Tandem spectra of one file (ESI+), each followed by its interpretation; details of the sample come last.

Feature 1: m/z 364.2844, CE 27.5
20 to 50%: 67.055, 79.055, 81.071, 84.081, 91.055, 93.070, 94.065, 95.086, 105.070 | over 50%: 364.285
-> The ion is C22H38NO3+. Estimated probability 1.00.
Fragment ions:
m/z 364.285 C22H38NO3+ precursor
m/z 105.070 C8H9+
m/z 95.086 C7H11+
m/z 94.065 C6H8N+
m/z 93.070 C7H9+
m/z 91.055 C7H7+
m/z 84.081 C5H10N+
m/z 81.071 C6H9+
m/z 79.055 C6H7+
m/z 67.055 C5H7+

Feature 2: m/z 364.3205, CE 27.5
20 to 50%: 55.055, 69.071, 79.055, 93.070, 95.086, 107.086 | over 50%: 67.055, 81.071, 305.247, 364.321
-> Ion C23H42NO2+, likely [M]+ of C23H42NO2; structure open. Estimated probability 0.94.
Fragment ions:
m/z 364.321 C23H42NO2+ precursor
m/z 305.247 C20H33O2+ (C3H9N lost)
m/z 107.086 C8H11+
m/z 95.086 C7H11+
m/z 93.070 C7H9+
m/z 81.071 C6H9+
m/z 79.055 C6H7+
m/z 69.071 C5H9+
m/z 67.055 C5H7+
m/z 55.055 C4H7+

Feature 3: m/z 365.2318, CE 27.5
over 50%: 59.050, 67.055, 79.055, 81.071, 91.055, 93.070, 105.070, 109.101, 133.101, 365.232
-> The ion is C21H33O5+. Estimated probability 1.00.
Fragment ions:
m/z 365.232 C21H33O5+ precursor
m/z 133.101 C10H13+
m/z 109.101 C8H13+
m/z 105.070 C8H9+
m/z 93.070 C7H9+
m/z 91.055 C7H7+
m/z 81.071 C6H9+
m/z 79.055 C6H7+
m/z 67.055 C5H7+
m/z 59.050 C3H7O+

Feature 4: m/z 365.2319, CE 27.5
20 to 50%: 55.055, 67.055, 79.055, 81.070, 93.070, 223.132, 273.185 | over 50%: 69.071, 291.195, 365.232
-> The ion is C21H33O5+. Estimated probability 0.99.
Fragment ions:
m/z 365.232 C21H33O5+ precursor
m/z 291.195 C18H27O3+ (C3H6O2 lost)
m/z 273.185 C18H25O2+ (C3H8O3 lost)
m/z 223.132 C13H19O3+ (C8H14O2 lost)
m/z 93.070 C7H9+
m/z 81.070 C6H9+
m/z 79.055 C6H7+
m/z 69.071 C5H9+
m/z 67.055 C5H7+
m/z 55.055 C4H7+

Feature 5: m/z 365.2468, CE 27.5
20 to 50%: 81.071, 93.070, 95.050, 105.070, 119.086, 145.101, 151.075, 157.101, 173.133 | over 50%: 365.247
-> The ion is C25H33O2+. Estimated probability 1.00.
Fragment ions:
m/z 365.247 C25H33O2+ precursor
m/z 173.133 C13H17+ (C12H16O2 lost)
m/z 157.101 C12H13+
m/z 151.075 C9H11O2+
m/z 145.101 C11H13+
m/z 119.086 C9H11+
m/z 105.070 C8H9+
m/z 95.050 C6H7O+
m/z 93.070 C7H9+
m/z 81.071 C6H9+

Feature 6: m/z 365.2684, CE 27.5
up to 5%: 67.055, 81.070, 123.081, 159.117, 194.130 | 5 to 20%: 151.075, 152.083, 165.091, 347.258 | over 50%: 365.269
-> The ion is C22H37O4+. Estimated probability 1.00.
Fragment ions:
m/z 365.269 C22H37O4+ precursor
m/z 347.258 C22H35O3+ (H2O lost)
m/z 194.130 C12H18O2+•
m/z 165.091 C10H13O2+
m/z 159.117 C12H15+
m/z 152.083 C9H12O2+•
m/z 151.075 C9H11O2+
m/z 123.081 C8H11O+
m/z 81.070 C6H9+
m/z 67.055 C5H7+

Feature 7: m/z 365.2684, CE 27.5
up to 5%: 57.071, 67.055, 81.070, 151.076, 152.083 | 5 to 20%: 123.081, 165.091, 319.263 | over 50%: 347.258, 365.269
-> The ion is C22H37O4+. Estimated probability 0.99.
Fragment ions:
m/z 365.269 C22H37O4+ precursor
m/z 347.258 C22H35O3+ (H2O lost)
m/z 165.091 C10H13O2+
m/z 151.076 C9H11O2+
m/z 123.081 C8H11O+
m/z 81.070 C6H9+
m/z 67.055 C5H7+
m/z 57.071 C4H9+

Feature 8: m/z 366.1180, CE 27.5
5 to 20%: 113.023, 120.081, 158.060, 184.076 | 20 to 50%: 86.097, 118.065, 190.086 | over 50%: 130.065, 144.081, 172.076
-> Ion C17H20NO8+, likely [M+H]+ of C17H19NO8; structure open. Estimated probability 0.95.
Fragment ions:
m/z 190.086 C11H12NO2+ (C6H8O6 lost)
m/z 184.076 C12H10NO+ (C5H10O7 lost)
m/z 172.076 C11H10NO+ (C6H10O7 lost)
m/z 158.060 C10H8NO+
m/z 144.081 C10H10N+
m/z 130.065 C9H8N+
m/z 120.081 C8H10N+
m/z 118.065 C8H8N+
m/z 113.023 C5H5O3+
m/z 86.097 C5H12N+

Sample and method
Source given for the study: Passiflora edulis
Acquired on: Q Exactive
Dataset: Reference metabolome of Passiflora edulis, several tissues, redundant spectra removed
